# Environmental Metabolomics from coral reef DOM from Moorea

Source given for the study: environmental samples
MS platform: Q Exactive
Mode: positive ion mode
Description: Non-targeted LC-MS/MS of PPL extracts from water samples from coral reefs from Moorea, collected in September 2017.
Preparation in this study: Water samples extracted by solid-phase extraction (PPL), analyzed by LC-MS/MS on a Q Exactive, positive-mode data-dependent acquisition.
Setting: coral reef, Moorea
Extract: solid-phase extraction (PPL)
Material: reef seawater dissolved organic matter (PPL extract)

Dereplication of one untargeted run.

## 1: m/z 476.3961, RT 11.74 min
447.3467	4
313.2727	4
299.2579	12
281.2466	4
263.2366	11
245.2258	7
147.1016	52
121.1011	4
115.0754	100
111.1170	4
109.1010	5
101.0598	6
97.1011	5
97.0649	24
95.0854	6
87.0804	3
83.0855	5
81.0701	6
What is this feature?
C26H54NO6+; most likely C26H50O6 as [M+NH4]+. No structure assigned. Class: Fatty Acyls. (p = 0.95).
Annotated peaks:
  81.0701: C6H9+
  83.0855: C6H11+
  95.0854: C7H11+
  97.0649: C6H9O+
  97.1011: C7H13+
  101.0598: C5H9O2+
  109.1010: C8H13+
  111.1170: C8H15+
  115.0754: C6H11O2+
  147.1016: C7H15O3+
  245.2258: C18H29+
  299.2579: C18H35O3+
  313.2727: C19H37O3+

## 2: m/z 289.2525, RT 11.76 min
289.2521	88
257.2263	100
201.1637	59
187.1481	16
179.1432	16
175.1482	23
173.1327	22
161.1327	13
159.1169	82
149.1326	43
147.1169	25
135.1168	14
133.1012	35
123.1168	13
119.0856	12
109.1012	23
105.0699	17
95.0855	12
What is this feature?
Composition C20H33O+; not identified further. (p = 1.00).
Annotated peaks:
  95.0855: C7H11+
  105.0699: C8H9+
  109.1012: C8H13+
  119.0856: C9H11+
  123.1168: C9H15+
  133.1012: C10H13+
  135.1168: C10H15+
  147.1169: C11H15+
  149.1326: C11H17+
  159.1169: C12H15+
  161.1327: C12H17+
  173.1327: C13H17+
  175.1482: C13H19+
  179.1432: C12H19O+
  187.1481: C14H19+
  201.1637: C15H21+
  257.2263: C19H29+
  289.2521: C20H33O+ precursor

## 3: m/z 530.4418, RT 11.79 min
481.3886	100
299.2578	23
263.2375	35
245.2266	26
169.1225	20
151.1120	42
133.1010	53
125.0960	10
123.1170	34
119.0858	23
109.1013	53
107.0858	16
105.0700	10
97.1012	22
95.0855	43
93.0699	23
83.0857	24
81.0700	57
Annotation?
C30H60NO6+; most likely C30H56O6 as [M+NH4]+. No structure assigned. Class: Fatty Acyls. (p = 0.99).
Annotated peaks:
  81.0700: C6H9+
  83.0857: C6H11+
  93.0699: C7H9+
  95.0855: C7H11+
  97.1012: C7H13+
  105.0700: C8H9+
  107.0858: C8H11+
  109.1013: C8H13+
  119.0858: C9H11+
  123.1170: C9H15+
  125.0960: C8H13O+
  133.1010: C10H13+
  151.1120: C10H15O+
  169.1225: C10H17O2+
  245.2266: C18H29+
  263.2375: C18H31O+
  299.2578: C18H35O3+
  481.3886: C29H53O5+

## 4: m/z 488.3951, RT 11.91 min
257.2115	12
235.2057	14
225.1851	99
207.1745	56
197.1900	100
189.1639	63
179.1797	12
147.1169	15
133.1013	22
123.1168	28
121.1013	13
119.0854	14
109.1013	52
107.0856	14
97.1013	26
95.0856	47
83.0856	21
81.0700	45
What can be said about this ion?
C27H54NO6+; most likely C27H50O6 as [M+NH4]+. No structure assigned. (p = 0.97).
Annotated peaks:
  81.0700: C6H9+
  83.0856: C6H11+
  95.0856: C7H11+
  97.1013: C7H13+
  107.0856: C8H11+
  109.1013: C8H13+
  119.0854: C9H11+
  121.1013: C9H13+
  123.1168: C9H15+
  133.1013: C10H13+
  147.1169: C11H15+
  179.1797: C13H23+
  189.1639: C14H21+
  197.1900: C13H25O+
  207.1745: C14H23O+
  225.1851: C14H25O2+
  235.2057: C16H27O+
  257.2115: C15H29O3+

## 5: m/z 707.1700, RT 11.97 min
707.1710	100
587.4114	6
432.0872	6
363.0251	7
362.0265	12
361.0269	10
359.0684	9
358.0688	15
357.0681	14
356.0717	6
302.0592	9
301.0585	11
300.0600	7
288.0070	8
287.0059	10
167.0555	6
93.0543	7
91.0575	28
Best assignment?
Not annotated.

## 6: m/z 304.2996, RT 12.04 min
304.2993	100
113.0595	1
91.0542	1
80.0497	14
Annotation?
Composition C21H38N+; not identified further. Class: Pyridines and derivatives. (p = 1.00).
Annotated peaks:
  80.0497: C5H6N+
  91.0542: C7H7+
  304.2993: C21H38N+ precursor

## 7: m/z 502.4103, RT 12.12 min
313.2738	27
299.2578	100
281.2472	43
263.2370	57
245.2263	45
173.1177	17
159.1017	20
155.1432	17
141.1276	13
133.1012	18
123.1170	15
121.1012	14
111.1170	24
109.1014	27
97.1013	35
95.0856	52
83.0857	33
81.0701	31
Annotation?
Composition C28H56NO6+; not identified further. (p = 0.95).
Annotated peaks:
  81.0701: C6H9+
  83.0857: C6H11+
  95.0856: C7H11+
  97.1013: C7H13+
  109.1014: C8H13+
  111.1170: C8H15+
  121.1012: C9H13+
  123.1170: C9H15+
  133.1012: C10H13+
  141.1276: C9H17O+
  155.1432: C10H19O+
  159.1017: C8H15O3+
  173.1177: C9H17O3+
  245.2263: C18H29+
  263.2370: C18H31O+
  281.2472: C18H33O2+
  299.2578: C18H35O3+
  313.2738: C19H37O3+

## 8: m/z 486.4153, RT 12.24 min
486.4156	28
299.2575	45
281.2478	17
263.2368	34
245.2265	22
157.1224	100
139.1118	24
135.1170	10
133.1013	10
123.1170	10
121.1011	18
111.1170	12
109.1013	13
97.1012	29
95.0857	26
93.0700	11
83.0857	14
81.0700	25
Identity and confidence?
Tentative composition C28H56NO5+. (p = 0.88).
Annotated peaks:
  81.0700: C6H9+
  83.0857: C6H11+
  93.0700: C7H9+
  95.0857: C7H11+
  97.1012: C7H13+
  109.1013: C8H13+
  111.1170: C8H15+
  121.1011: C9H13+
  123.1170: C9H15+
  133.1013: C10H13+
  135.1170: C10H15+
  139.1118: C9H15O+
  157.1224: C9H17O2+
  245.2265: C18H29+
  263.2368: C18H31O+
  281.2478: C18H33O2+
  299.2575: C18H35O3+
  486.4156: C28H56NO5+ precursor

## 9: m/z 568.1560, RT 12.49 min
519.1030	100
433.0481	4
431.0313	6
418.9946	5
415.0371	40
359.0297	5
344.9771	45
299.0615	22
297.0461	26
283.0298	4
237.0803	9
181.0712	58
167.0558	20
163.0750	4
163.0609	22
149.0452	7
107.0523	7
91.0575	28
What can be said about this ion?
Unassigned.

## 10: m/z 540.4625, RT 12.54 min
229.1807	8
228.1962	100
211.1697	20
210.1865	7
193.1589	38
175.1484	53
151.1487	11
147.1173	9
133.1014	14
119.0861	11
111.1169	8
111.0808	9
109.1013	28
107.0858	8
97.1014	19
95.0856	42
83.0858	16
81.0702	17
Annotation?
Tentative composition C32H62NO5+. (p = 0.76).
Annotated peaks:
  81.0702: C6H9+
  83.0858: C6H11+
  95.0856: C7H11+
  97.1014: C7H13+
  107.0858: C8H11+
  109.1013: C8H13+
  111.0808: C7H11O+
  111.1169: C8H15+
  119.0861: C9H11+
  133.1014: C10H13+
  147.1173: C11H15+
  151.1487: C11H19+
  175.1484: C13H19+
  193.1589: C13H21O+
  211.1697: C13H23O2+
  228.1962: C13H26NO2+
  229.1807: C13H25O3+

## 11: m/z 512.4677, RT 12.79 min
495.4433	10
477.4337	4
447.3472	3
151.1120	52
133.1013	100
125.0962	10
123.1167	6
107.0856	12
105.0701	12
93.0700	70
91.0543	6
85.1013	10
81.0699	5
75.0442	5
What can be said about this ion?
Composition C31H62NO4+; not identified further. (p = 0.97).
Annotated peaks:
  75.0442: C3H7O2+
  81.0699: C6H9+
  85.1013: C6H13+
  91.0543: C7H7+
  93.0700: C7H9+
  105.0701: C8H9+
  107.0856: C8H11+
  123.1167: C9H15+
  125.0962: C8H13O+
  133.1013: C10H13+
  151.1120: C10H15O+
